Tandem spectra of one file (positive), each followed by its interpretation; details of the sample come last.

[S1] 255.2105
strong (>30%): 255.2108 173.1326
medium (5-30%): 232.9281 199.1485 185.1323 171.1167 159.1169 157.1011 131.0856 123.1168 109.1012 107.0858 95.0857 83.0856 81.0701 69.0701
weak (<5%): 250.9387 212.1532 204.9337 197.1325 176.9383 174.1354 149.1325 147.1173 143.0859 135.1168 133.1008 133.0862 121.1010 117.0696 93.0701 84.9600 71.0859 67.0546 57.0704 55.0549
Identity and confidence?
Composition C19H27+; not identified further. RT = 6.2 min.
Annotated peaks: m/z 55.0549 C4H7+; m/z 57.0704 C4H9+ loss of C15H18; m/z 67.0546 C5H7+ loss of C14H20; m/z 69.0701 C5H9+ loss of C14H18; m/z 71.0859 C5H11+ loss of C14H16; m/z 81.0701 C6H9+ loss of C13H18; m/z 83.0856 C6H11+ loss of C13H16; m/z 93.0701 C7H9+ loss of C12H18; m/z 95.0857 C7H11+ loss of C12H16; m/z 107.0858 C8H11+ loss of C11H16; m/z 109.1012 C8H13+ loss of C11H14; m/z 117.0696 C9H9+ loss of C10H18; m/z 121.1010 C9H13+ loss of C10H14; m/z 123.1168 C9H15+ loss of C10H12; m/z 131.0856 C10H11+ loss of C9H16; m/z 133.1008 C10H13+ loss of C9H14; m/z 135.1168 C10H15+ loss of C9H12; m/z 143.0859 C11H11+ loss of C8H16; m/z 147.1173 C11H15+ loss of C8H12; m/z 149.1325 C11H17+ loss of C8H10; m/z 157.1011 C12H13+ loss of C7H14; m/z 159.1169 C12H15+ loss of C7H12; m/z 171.1167 C13H15+ loss of C6H12; m/z 173.1326 C13H17+ loss of C6H10; m/z 185.1323 C14H17+ loss of C5H10; m/z 197.1325 C15H17+ loss of C4H10; m/z 199.1485 C15H19+ loss of C4H8; m/z 255.2108 precursor

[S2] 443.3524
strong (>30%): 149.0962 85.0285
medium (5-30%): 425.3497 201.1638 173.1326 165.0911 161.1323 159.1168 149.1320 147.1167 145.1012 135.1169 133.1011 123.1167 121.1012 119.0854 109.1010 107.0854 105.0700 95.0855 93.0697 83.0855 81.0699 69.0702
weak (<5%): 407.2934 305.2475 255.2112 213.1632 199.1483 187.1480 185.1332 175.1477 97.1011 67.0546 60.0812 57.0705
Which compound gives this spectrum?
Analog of 11-oxo-alpha-amyrin (CC1CCC2(C)CCC3(C)C(=CC(=O)C4C5(C)CCC(O)C(C)(C)C5CCC43C)C2C1C); mass difference +1.9793, +O -CH2. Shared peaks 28, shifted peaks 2. Likely C29H46O3, observed as [M+H]+. Treat the relationship as a lead only. RT = 6.0 min.
Annotated peaks: m/z 57.0705 C4H9+; m/z 67.0546 C5H7+; m/z 69.0702 C5H9+; m/z 81.0699 C6H9+; m/z 83.0855 C6H11+; m/z 85.0285 C4H5O2+; m/z 93.0697 C7H9+; m/z 95.0855 C7H11+; m/z 105.0700 C8H9+; m/z 107.0854 C8H11+; m/z 109.1010 C8H13+; m/z 119.0854 C9H11+; m/z 121.1012 C9H13+; m/z 123.1167 C9H15+; m/z 133.1011 C10H13+; m/z 135.1169 C10H15+; m/z 145.1012 C11H13+; m/z 147.1167 C11H15+; m/z 149.0962 C10H13O+; m/z 149.1320 C11H17+; m/z 159.1168 C12H15+; m/z 161.1323 C12H17+; m/z 165.0911 C10H13O2+; m/z 173.1326 C13H17+; m/z 175.1477 C13H19+; m/z 187.1480 C14H19+

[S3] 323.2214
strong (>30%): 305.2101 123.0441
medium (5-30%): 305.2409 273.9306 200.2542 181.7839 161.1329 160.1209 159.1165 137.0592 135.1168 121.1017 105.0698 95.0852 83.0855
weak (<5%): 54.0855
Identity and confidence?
C19H31O4+; most likely C19H30O4 as [M+H]+. No structure assigned. RT = 5.7 min.
Annotated peaks: m/z 83.0855 C6H11+; m/z 95.0852 C7H11+; m/z 105.0698 C8H9+; m/z 121.1017 C9H13+; m/z 123.0441 C7H7O2+; m/z 135.1168 C10H15+ loss of C9H16O4; m/z 137.0592 C8H9O2+ loss of C11H22O2; m/z 159.1165 C12H15+ loss of C7H16O4; m/z 161.1329 C12H17+ loss of C7H14O4; m/z 305.2101 C19H29O3+ loss of H2O
Possible structures for C19H30O4 [M+H]+ (probability): O=C(O)CCCCCCCCCCCCc1cc(O)cc(O)c1 (in silico) 0.17; none of these 0.83

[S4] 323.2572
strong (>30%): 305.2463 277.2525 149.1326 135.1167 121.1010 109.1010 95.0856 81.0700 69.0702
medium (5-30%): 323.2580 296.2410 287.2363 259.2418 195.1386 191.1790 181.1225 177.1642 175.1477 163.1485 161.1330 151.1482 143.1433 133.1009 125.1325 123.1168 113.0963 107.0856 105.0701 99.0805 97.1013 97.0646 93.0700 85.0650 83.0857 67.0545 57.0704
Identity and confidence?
C20H35O3+; most likely C20H34O3 as [M+H]+. No structure assigned. Class: Prenol lipids. RT = 5.9 min.
Annotated peaks: m/z 57.0704 C4H9+; m/z 67.0545 C5H7+; m/z 69.0702 C5H9+; m/z 81.0700 C6H9+; m/z 83.0857 C6H11+; m/z 85.0650 C5H9O+; m/z 93.0700 C7H9+; m/z 95.0856 C7H11+; m/z 97.0646 C6H9O+; m/z 97.1013 C7H13+; m/z 99.0805 C6H11O+; m/z 105.0701 C8H9+; m/z 107.0856 C8H11+; m/z 109.1010 C8H13+; m/z 113.0963 C7H13O+; m/z 121.1010 C9H13+; m/z 123.1168 C9H15+; m/z 125.1325 C9H17+ loss of C11H18O3; m/z 133.1009 C10H13+ loss of C10H22O3; m/z 135.1167 C10H15+ loss of C10H20O3; m/z 143.1433 C9H19O+ loss of C11H16O2; m/z 149.1326 C11H17+ loss of C9H18O3; m/z 151.1482 C11H19+ loss of C9H16O3; m/z 161.1330 C12H17+ loss of C8H18O3; m/z 163.1485 C12H19+ loss of C8H16O3; m/z 175.1477 C13H19+ loss of C7H16O3; m/z 177.1642 C13H21+ loss of C7H14O3; m/z 181.1225 C11H17O2+ loss of C9H18O; m/z 191.1790 C14H23+ loss of C6H12O3; m/z 195.1386 C12H19O2+ loss of C8H16O; m/z 259.2418 C19H31+ loss of CH2O2 + H2O; m/z 277.2525 C19H33O+ loss of CH2O2; m/z 287.2363 C20H31O+ loss of 2 H2O; m/z 305.2463 C20H33O2+ loss of H2O; m/z 323.2580 precursor
Possible structures for C20H34O3 [M+H]+ (probability): Imbricatolic Acid, C=C1CCC2C(C)(C(=O)O)CCCC2(C)C1CCC(C)CCO 0.13; none of these 0.87

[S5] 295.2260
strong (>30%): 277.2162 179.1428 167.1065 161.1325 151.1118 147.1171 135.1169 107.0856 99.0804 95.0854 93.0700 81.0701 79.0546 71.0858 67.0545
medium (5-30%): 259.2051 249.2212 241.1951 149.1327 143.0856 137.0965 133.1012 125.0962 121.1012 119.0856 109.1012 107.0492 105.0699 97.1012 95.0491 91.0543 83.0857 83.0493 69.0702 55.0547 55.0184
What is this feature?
Composition C18H31O3+; not identified further. RT = 6.4 min.
Annotated peaks: m/z 55.0184 C3H3O+; m/z 55.0547 C4H7+; m/z 67.0545 C5H7+; m/z 69.0702 C5H9+; m/z 71.0858 C5H11+; m/z 79.0546 C6H7+; m/z 81.0701 C6H9+; m/z 83.0493 C5H7O+; m/z 83.0857 C6H11+; m/z 91.0543 C7H7+; m/z 93.0700 C7H9+; m/z 95.0491 C6H7O+; m/z 95.0854 C7H11+; m/z 97.1012 C7H13+ loss of C11H18O3; m/z 99.0804 C6H11O+ loss of C12H20O2; m/z 105.0699 C8H9+ loss of C10H22O3; m/z 107.0492 C7H7O+ loss of C11H24O2; m/z 107.0856 C8H11+ loss of C10H20O3; m/z 109.1012 C8H13+ loss of C10H18O3; m/z 119.0856 C9H11+ loss of C9H20O3; m/z 121.1012 C9H13+ loss of C9H18O3; m/z 125.0962 C8H13O+ loss of C10H18O2; m/z 133.1012 C10H13+ loss of C8H18O3; m/z 135.1169 C10H15+ loss of C8H16O3; m/z 137.0965 C9H13O+ loss of C9H18O2; m/z 143.0856 C11H11+ loss of C7H20O3; m/z 147.1171 C11H15+ loss of C7H16O3; m/z 149.1327 C11H17+ loss of C7H14O3; m/z 151.1118 C10H15O+ loss of C8H16O2; m/z 161.1325 C12H17+ loss of C6H14O3; m/z 167.1065 C10H15O2+ loss of C8H16O; m/z 179.1428 C12H19O+ loss of C6H12O2; m/z 241.1951 C18H25+ loss of 3 H2O; m/z 249.2212 C17H29O+ loss of CH2O2; m/z 259.2051 C18H27O+ loss of 2 H2O; m/z 277.2162 C18H29O2+ loss of H2O

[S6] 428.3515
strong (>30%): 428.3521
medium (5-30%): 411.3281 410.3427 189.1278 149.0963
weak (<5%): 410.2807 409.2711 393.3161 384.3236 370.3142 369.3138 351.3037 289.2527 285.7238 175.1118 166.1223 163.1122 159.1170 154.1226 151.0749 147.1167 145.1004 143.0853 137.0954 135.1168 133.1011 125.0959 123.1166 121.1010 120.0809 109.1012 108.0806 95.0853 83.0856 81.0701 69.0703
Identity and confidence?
Tentative composition C28H46NO2+. RT = 6.3 min.
Annotated peaks: m/z 69.0703 C5H9+; m/z 81.0701 C6H9+; m/z 83.0856 C6H11+; m/z 95.0853 C7H11+; m/z 108.0806 C7H10N+; m/z 109.1012 C8H13+; m/z 120.0809 C8H10N+; m/z 121.1010 C9H13+; m/z 123.1166 C9H15+; m/z 125.0959 C8H13O+; m/z 133.1011 C10H13+; m/z 135.1168 C10H15+; m/z 137.0954 C9H13O+; m/z 143.0853 C11H11+; m/z 145.1004 C11H13+; m/z 147.1167 C11H15+; m/z 149.0963 C10H13O+; m/z 151.0749 C9H11O2+; m/z 154.1226 C9H16NO+; m/z 159.1170 C12H15+; m/z 163.1122 C11H15O+; m/z 166.1223 C10H16NO+; m/z 175.1118 C12H15O+; m/z 189.1278 C13H17O+; m/z 289.2527 C20H33O+ loss of C8H13NO; m/z 351.3037 C26H39+ loss of C2H7NO2; m/z 369.3138 C26H41O+ loss of C2H5NO; m/z 393.3161 C28H41O+ loss of H2O + NH3; m/z 410.3427 C28H44NO+ loss of H2O; m/z 411.3281 C28H43O2+ loss of NH3; m/z 428.3521 precursor

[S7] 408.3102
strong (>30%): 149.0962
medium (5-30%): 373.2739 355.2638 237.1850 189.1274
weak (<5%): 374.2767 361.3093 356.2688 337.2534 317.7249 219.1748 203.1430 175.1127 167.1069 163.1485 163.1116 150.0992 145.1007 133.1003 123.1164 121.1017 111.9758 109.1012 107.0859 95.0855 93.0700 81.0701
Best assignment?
C24H42NO4+; most likely C24H38O4 as [M+NH4]+. No structure assigned. RT = 5.9 min.
Annotated peaks: m/z 149.0962 C10H13O+; m/z 167.1069 C10H15O2+; m/z 189.1274 C13H17O+; m/z 237.1850 C15H25O2+ loss of C9H17NO2; m/z 355.2638 C24H35O2+ loss of 2 H2O + NH3; m/z 373.2739 C24H37O3+ loss of H2O + NH3

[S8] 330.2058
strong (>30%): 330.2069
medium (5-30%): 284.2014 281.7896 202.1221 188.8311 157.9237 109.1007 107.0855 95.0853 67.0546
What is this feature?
Composition C20H28NO3+; not identified further. RT = 5.8 min.
Annotated peaks: m/z 67.0546 C5H7+; m/z 95.0853 C7H11+; m/z 107.0855 C8H11+; m/z 109.1007 C8H13+; m/z 202.1221 C13H16NO+ loss of C7H12O2; m/z 284.2014 C19H26NO+ loss of CH2O2; m/z 330.2069 precursor
Possible structures (probability): CC(C)c1ccc2c(c1)NC(=O)CC1C(C)(C(=O)O)CCCC21C as [M+H]+ 0.21; CC1(C(=O)O)CCCC2(C)C1CCC1(C)C3=C(CCC12)C(=O)N=C3 as [M+H]+ (in silico) 0.15; CC(C)c1ccc2c(c1)C(=NO)CC1C(C)(C(=O)O)CCCC21C as [M+H]+ 0.07; CC1(C(=O)O)CCCC2(C)C1CCC1(C)C3=C(CCC12)C(O)=NC3O as [M+H-H2O]+ 0.04; none of these 0.53

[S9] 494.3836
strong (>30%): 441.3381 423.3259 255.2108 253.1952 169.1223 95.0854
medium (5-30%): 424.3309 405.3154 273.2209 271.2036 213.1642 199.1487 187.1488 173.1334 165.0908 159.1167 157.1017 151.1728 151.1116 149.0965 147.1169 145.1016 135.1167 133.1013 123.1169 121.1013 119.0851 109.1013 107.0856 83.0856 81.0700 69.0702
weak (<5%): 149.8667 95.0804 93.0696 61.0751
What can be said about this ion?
C29H52NO5+; most likely C29H48O5 as [M+NH4]+. No structure assigned. RT = 6.2 min.
Annotated peaks: m/z 69.0702 C5H9+; m/z 81.0700 C6H9+; m/z 83.0856 C6H11+; m/z 93.0696 C7H9+; m/z 95.0854 C7H11+; m/z 107.0856 C8H11+; m/z 109.1013 C8H13+; m/z 119.0851 C9H11+; m/z 121.1013 C9H13+; m/z 123.1169 C9H15+; m/z 133.1013 C10H13+; m/z 135.1167 C10H15+; m/z 145.1016 C11H13+; m/z 147.1169 C11H15+; m/z 149.0965 C10H13O+; m/z 151.1116 C10H15O+; m/z 157.1017 C12H13+; m/z 159.1167 C12H15+; m/z 165.0908 C10H13O2+; m/z 169.1223 C10H17O2+; m/z 173.1334 C13H17+; m/z 187.1488 C14H19+; m/z 199.1487 C15H19+; m/z 213.1642 C16H21+; m/z 253.1952 C19H25+; m/z 255.2108 C19H27+; m/z 273.2209 C19H29O+; m/z 405.3154 C29H41O+ loss of H11NO4; m/z 423.3259 C29H43O2+ loss of H9NO3; m/z 441.3381 C29H45O3+ loss of 2 H2O + NH3
Possible structures for C29H48O5 [M+NH4]+ (probability): CC(C)C1CC(=O)OC(C(C)C2CCC3C4C(O)C(O)C5CC(O)CCC5(C)C4CCC23C)C1 0.10; none of these 0.90

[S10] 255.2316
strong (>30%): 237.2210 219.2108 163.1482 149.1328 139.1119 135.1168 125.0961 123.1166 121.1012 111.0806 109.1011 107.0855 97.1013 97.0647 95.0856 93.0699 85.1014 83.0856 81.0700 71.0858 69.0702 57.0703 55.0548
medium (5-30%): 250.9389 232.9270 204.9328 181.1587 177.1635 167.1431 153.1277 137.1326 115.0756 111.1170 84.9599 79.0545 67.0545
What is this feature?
Composition C16H31O2+; not identified further. Class: Fatty Acyls. RT = 6.1 min.
Annotated peaks: m/z 55.0548 C4H7+; m/z 57.0703 C4H9+ loss of C12H22O2; m/z 67.0545 C5H7+ loss of C11H24O2; m/z 69.0702 C5H9+ loss of C11H22O2; m/z 71.0858 C5H11+ loss of C11H20O2; m/z 79.0545 C6H7+ loss of C10H24O2; m/z 81.0700 C6H9+ loss of C10H22O2; m/z 83.0856 C6H11+ loss of C10H20O2; m/z 85.1014 C6H13+ loss of C10H18O2; m/z 93.0699 C7H9+ loss of C9H22O2; m/z 95.0856 C7H11+ loss of C9H20O2; m/z 97.0647 C6H9O+ loss of C10H22O; m/z 97.1013 C7H13+ loss of C9H18O2; m/z 107.0855 C8H11+ loss of C8H20O2; m/z 109.1011 C8H13+ loss of C8H18O2; m/z 111.0806 C7H11O+ loss of C9H20O; m/z 111.1170 C8H15+ loss of C8H16O2; m/z 115.0756 C6H11O2+ loss of C10H20; m/z 121.1012 C9H13+ loss of C7H18O2; m/z 123.1166 C9H15+ loss of C7H16O2; m/z 125.0961 C8H13O+ loss of C8H18O; m/z 135.1168 C10H15+ loss of C6H16O2; m/z 137.1326 C10H17+ loss of C6H14O2; m/z 139.1119 C9H15O+ loss of C7H16O; m/z 153.1277 C10H17O+ loss of C6H14O; m/z 167.1431 C11H19O+ loss of C5H12O; m/z 177.1635 C13H21+ loss of C3H10O2; m/z 181.1587 C12H21O+ loss of C4H10O; m/z 219.2108 C16H27+ loss of 2 H2O; m/z 237.2210 C16H29O+ loss of H2O

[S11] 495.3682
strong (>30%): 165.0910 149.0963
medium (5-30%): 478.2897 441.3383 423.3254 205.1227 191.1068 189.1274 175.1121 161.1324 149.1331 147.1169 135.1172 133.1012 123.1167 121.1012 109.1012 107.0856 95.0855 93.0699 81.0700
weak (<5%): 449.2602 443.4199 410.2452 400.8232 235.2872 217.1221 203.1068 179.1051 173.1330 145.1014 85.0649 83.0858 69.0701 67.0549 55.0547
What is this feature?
C29H51O6+; most likely C29H50O6 as [M+H]+. No structure assigned. Class: Prenol lipids. RT = 5.7 min.
Annotated peaks: m/z 67.0549 C5H7+; m/z 81.0700 C6H9+; m/z 83.0858 C6H11+; m/z 85.0649 C5H9O+; m/z 93.0699 C7H9+; m/z 95.0855 C7H11+; m/z 107.0856 C8H11+; m/z 109.1012 C8H13+; m/z 121.1012 C9H13+; m/z 123.1167 C9H15+; m/z 133.1012 C10H13+; m/z 135.1172 C10H15+; m/z 145.1014 C11H13+; m/z 147.1169 C11H15+; m/z 149.0963 C10H13O+; m/z 149.1331 C11H17+; m/z 161.1324 C12H17+; m/z 165.0910 C10H13O2+; m/z 173.1330 C13H17+; m/z 175.1121 C12H15O+; m/z 189.1274 C13H17O+; m/z 191.1068 C12H15O2+; m/z 203.1068 C13H15O2+; m/z 205.1227 C13H17O2+; m/z 217.1221 C14H17O2+; m/z 423.3254 C29H43O2+ loss of H8O4; m/z 441.3383 C29H45O3+ loss of 3 H2O

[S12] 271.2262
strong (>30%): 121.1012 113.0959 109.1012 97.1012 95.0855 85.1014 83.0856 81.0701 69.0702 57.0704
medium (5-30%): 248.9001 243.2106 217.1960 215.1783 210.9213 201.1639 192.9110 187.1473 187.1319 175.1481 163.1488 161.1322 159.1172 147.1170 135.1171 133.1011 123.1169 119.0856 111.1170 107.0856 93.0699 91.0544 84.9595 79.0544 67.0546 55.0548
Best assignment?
C16H31O3+; most likely C16H30O3 as [M+H]+. No structure assigned. RT = 6.3 min.
Annotated peaks: m/z 55.0548 C4H7+; m/z 57.0704 C4H9+; m/z 67.0546 C5H7+; m/z 69.0702 C5H9+; m/z 79.0544 C6H7+ loss of C10H24O3; m/z 81.0701 C6H9+ loss of C10H22O3; m/z 83.0856 C6H11+ loss of C10H20O3; m/z 85.1014 C6H13+ loss of C10H18O3; m/z 91.0544 C7H7+ loss of C9H24O3; m/z 93.0699 C7H9+ loss of C9H22O3; m/z 95.0855 C7H11+ loss of C9H20O3; m/z 97.1012 C7H13+ loss of C9H18O3; m/z 107.0856 C8H11+ loss of C8H20O3; m/z 109.1012 C8H13+ loss of C8H18O3; m/z 111.1170 C8H15+ loss of C8H16O3; m/z 113.0959 C7H13O+ loss of C9H18O2; m/z 119.0856 C9H11+ loss of C7H20O3; m/z 121.1012 C9H13+ loss of C7H18O3; m/z 123.1169 C9H15+ loss of C7H16O3; m/z 133.1011 C10H13+ loss of C6H18O3; m/z 135.1171 C10H15+ loss of C6H16O3; m/z 147.1170 C11H15+ loss of C5H16O3; m/z 175.1481 C13H19+ loss of C3H12O3; m/z 187.1473 C14H19+ loss of C2H12O3; m/z 201.1639 C15H21+ loss of CH10O3; m/z 217.1960 C16H25+ loss of 3 H2O

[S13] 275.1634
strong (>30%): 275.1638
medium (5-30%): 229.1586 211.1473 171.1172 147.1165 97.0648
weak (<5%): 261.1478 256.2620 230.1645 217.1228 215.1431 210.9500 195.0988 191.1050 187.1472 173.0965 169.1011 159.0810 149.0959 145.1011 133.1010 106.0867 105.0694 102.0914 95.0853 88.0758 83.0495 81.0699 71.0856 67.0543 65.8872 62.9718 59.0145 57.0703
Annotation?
Composition C17H23O3+; not identified further. RT = 6.2 min.
Annotated peaks: m/z 57.0703 C4H9+; m/z 67.0543 C5H7+; m/z 71.0856 C5H11+; m/z 81.0699 C6H9+ loss of C11H14O3; m/z 83.0495 C5H7O+ loss of C12H16O2; m/z 95.0853 C7H11+ loss of C10H12O3; m/z 97.0648 C6H9O+ loss of C11H14O2; m/z 105.0694 C8H9+ loss of C9H14O3; m/z 133.1010 C10H13+ loss of C7H10O3; m/z 145.1011 C11H13+ loss of C6H10O3; m/z 147.1165 C11H15+ loss of C6H8O3; m/z 149.0959 C10H13O+ loss of C7H10O2; m/z 159.0810 C11H11O+ loss of C6H12O2; m/z 169.1011 C13H13+ loss of C4H10O3; m/z 171.1172 C13H15+ loss of C4H8O3; m/z 173.0965 C12H13O+ loss of C5H10O2; m/z 187.1472 C14H19+ loss of C3H4O3; m/z 211.1473 C16H19+ loss of CH2O2 + H2O; m/z 215.1431 C15H19O+ loss of C2H4O2; m/z 217.1228 C14H17O2+ loss of C3H6O; m/z 229.1586 C16H21O+ loss of CH2O2; m/z 261.1478 C16H21O3+ loss of CH2; m/z 275.1638 precursor

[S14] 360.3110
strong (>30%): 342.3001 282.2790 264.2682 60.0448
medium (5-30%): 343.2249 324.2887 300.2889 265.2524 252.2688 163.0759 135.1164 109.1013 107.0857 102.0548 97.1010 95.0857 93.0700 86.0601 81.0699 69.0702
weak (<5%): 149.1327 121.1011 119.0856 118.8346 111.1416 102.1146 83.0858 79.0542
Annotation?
Cer 20:0;O3, C20H41NO4, [M+H]+ (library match). Sum composition; the individual chains are not resolved. Compound class: ceramide. RT = 6.3 min.
Annotated peaks: m/z 60.0448 C2H6NO+; m/z 69.0702 C5H9+; m/z 79.0542 C6H7+; m/z 81.0699 C6H9+; m/z 83.0858 C6H11+; m/z 86.0601 C4H8NO+; m/z 93.0700 C7H9+; m/z 95.0857 C7H11+; m/z 97.1010 C7H13+; m/z 102.0548 C4H8NO2+; m/z 107.0857 C8H11+; m/z 109.1013 C8H13+; m/z 121.1011 C9H13+; m/z 135.1164 C10H15+; m/z 252.2688 C17H34N+ loss of C3H8O4; m/z 264.2682 C18H34N+ loss of C2H8O4; m/z 265.2524 C18H33O+ loss of C2H9NO3; m/z 282.2790 C18H36NO+ loss of C2H6O3; m/z 300.2889 C18H38NO2+ loss of C2H4O2; m/z 324.2887 C20H38NO2+ loss of 2 H2O; m/z 342.3001 C20H40NO3+ loss of H2O

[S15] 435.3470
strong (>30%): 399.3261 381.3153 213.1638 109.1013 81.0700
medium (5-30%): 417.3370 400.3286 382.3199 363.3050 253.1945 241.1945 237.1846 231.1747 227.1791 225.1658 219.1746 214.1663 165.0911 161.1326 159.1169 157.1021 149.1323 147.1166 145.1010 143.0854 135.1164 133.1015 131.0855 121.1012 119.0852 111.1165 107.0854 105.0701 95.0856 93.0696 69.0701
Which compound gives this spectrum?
Composition C27H47O4+; not identified further. Class: Steroids and steroid derivatives. RT = 5.6 min.
Annotated peaks: m/z 69.0701 C5H9+; m/z 81.0700 C6H9+; m/z 93.0696 C7H9+; m/z 95.0856 C7H11+; m/z 105.0701 C8H9+; m/z 107.0854 C8H11+; m/z 109.1013 C8H13+; m/z 111.1165 C8H15+; m/z 119.0852 C9H11+; m/z 121.1012 C9H13+; m/z 131.0855 C10H11+; m/z 133.1015 C10H13+; m/z 135.1164 C10H15+; m/z 143.0854 C11H11+; m/z 145.1010 C11H13+; m/z 147.1166 C11H15+; m/z 149.1323 C11H17+; m/z 157.1021 C12H13+; m/z 159.1169 C12H15+; m/z 161.1326 C12H17+; m/z 165.0911 C10H13O2+; m/z 213.1638 C16H21+; m/z 219.1746 C15H23O+; m/z 227.1791 C17H23+; m/z 231.1747 C16H23O+; m/z 237.1846 C15H25O2+ loss of C12H22O2; m/z 363.3050 C27H39+ loss of H8O4; m/z 381.3153 C27H41O+ loss of 3 H2O; m/z 399.3261 C27H43O2+ loss of 2 H2O; m/z 417.3370 C27H45O3+ loss of H2O

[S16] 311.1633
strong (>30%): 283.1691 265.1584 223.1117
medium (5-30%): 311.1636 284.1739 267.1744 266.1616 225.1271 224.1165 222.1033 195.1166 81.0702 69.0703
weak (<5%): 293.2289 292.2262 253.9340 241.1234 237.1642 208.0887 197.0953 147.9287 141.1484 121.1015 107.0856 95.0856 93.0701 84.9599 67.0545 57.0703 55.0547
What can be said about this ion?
Composition C20H23O3+; not identified further. RT = 6.2 min.
Annotated peaks: m/z 69.0703 C5H9+; m/z 81.0702 C6H9+; m/z 195.1166 C15H15+ loss of C5H8O3; m/z 222.1033 C16H14O+•; m/z 223.1117 C16H15O+ loss of C4H8O2; m/z 225.1271 C16H17O+ loss of C4H6O2; m/z 265.1584 C19H21O+ loss of CH2O2; m/z 267.1744 C19H23O+ loss of CO2; m/z 283.1691 C19H23O2+ loss of CO; m/z 311.1636 precursor

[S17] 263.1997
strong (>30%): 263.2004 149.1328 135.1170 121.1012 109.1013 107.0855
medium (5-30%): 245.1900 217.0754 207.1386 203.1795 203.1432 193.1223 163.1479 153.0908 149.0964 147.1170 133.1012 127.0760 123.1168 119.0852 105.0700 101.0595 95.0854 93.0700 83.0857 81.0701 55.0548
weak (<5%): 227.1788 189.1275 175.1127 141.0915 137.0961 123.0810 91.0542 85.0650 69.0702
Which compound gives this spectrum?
Composition C17H27O2+; not identified further. RT = 5.7 min.
Annotated peaks: m/z 55.0548 C4H7+; m/z 69.0702 C5H9+ loss of C12H18O2; m/z 81.0701 C6H9+ loss of C11H18O2; m/z 83.0857 C6H11+ loss of C11H16O2; m/z 85.0650 C5H9O+ loss of C12H18O; m/z 91.0542 C7H7+ loss of C10H20O2; m/z 93.0700 C7H9+ loss of C10H18O2; m/z 95.0854 C7H11+ loss of C10H16O2; m/z 101.0595 C5H9O2+ loss of C12H18; m/z 105.0700 C8H9+ loss of C9H18O2; m/z 107.0855 C8H11+ loss of C9H16O2; m/z 109.1013 C8H13+ loss of C9H14O2; m/z 119.0852 C9H11+ loss of C8H16O2; m/z 121.1012 C9H13+ loss of C8H14O2; m/z 123.0810 C8H11O+ loss of C9H16O; m/z 123.1168 C9H15+ loss of C8H12O2; m/z 127.0760 C7H11O2+ loss of C10H16; m/z 133.1012 C10H13+ loss of C7H14O2; m/z 135.1170 C10H15+ loss of C7H12O2; m/z 137.0961 C9H13O+ loss of C8H14O; m/z 141.0915 C8H13O2+ loss of C9H14; m/z 147.1170 C11H15+ loss of C6H12O2; m/z 149.0964 C10H13O+ loss of C7H14O; m/z 149.1328 C11H17+ loss of C6H10O2; m/z 153.0908 C9H13O2+ loss of C8H14; m/z 163.1479 C12H19+ loss of C5H8O2; m/z 175.1127 C12H15O+ loss of C5H12O; m/z 189.1275 C13H17O+ loss of C4H10O; m/z 193.1223 C12H17O2+ loss of C5H10; m/z 203.1432 C14H19O+ loss of C3H8O; m/z 203.1795 C15H23+ loss of C2H4O2; m/z 207.1386 C13H19O2+ loss of C4H8; m/z 227.1788 C17H23+ loss of 2 H2O; m/z 245.1900 C17H25O+ loss of H2O; m/z 263.2004 precursor

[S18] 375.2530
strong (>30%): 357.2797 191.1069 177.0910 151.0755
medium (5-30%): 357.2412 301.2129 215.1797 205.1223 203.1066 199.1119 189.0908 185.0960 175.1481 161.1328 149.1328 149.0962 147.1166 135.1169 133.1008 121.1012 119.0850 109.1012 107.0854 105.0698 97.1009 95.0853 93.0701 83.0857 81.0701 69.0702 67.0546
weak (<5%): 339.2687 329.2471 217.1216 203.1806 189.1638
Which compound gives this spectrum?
Composition C23H35O4+; not identified further. RT = 6.0 min.
Annotated peaks: m/z 67.0546 C5H7+; m/z 69.0702 C5H9+; m/z 81.0701 C6H9+; m/z 83.0857 C6H11+; m/z 93.0701 C7H9+; m/z 95.0853 C7H11+; m/z 97.1009 C7H13+; m/z 105.0698 C8H9+; m/z 107.0854 C8H11+; m/z 109.1012 C8H13+; m/z 119.0850 C9H11+; m/z 121.1012 C9H13+; m/z 133.1008 C10H13+; m/z 135.1169 C10H15+; m/z 147.1166 C11H15+; m/z 149.0962 C10H13O+; m/z 149.1328 C11H17+; m/z 151.0755 C9H11O2+; m/z 161.1328 C12H17+; m/z 175.1481 C13H19+; m/z 177.0910 C11H13O2+ loss of C12H22O2; m/z 185.0960 C13H13O+ loss of C10H22O3; m/z 189.0908 C12H13O2+ loss of C11H22O2; m/z 189.1638 C14H21+ loss of C9H14O4; m/z 191.1069 C12H15O2+ loss of C11H20O2; m/z 199.1119 C14H15O+ loss of C9H20O3; m/z 203.1066 C13H15O2+ loss of C10H20O2; m/z 203.1806 C15H23+ loss of C8H12O4; m/z 205.1223 C13H17O2+ loss of C10H18O2; m/z 215.1797 C16H23+ loss of C7H12O4; m/z 217.1216 C14H17O2+ loss of C9H18O2; m/z 329.2471 C22H33O2+ loss of CH2O2; m/z 357.2412 C23H33O3+ loss of H2O

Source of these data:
Organism: Rattus norvegicus
Mass spectrometer: maXis
Preparation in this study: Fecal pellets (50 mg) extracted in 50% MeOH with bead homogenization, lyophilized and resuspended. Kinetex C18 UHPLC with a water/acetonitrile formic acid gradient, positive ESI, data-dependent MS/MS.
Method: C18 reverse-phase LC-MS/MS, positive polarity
Material: feces
Dataset: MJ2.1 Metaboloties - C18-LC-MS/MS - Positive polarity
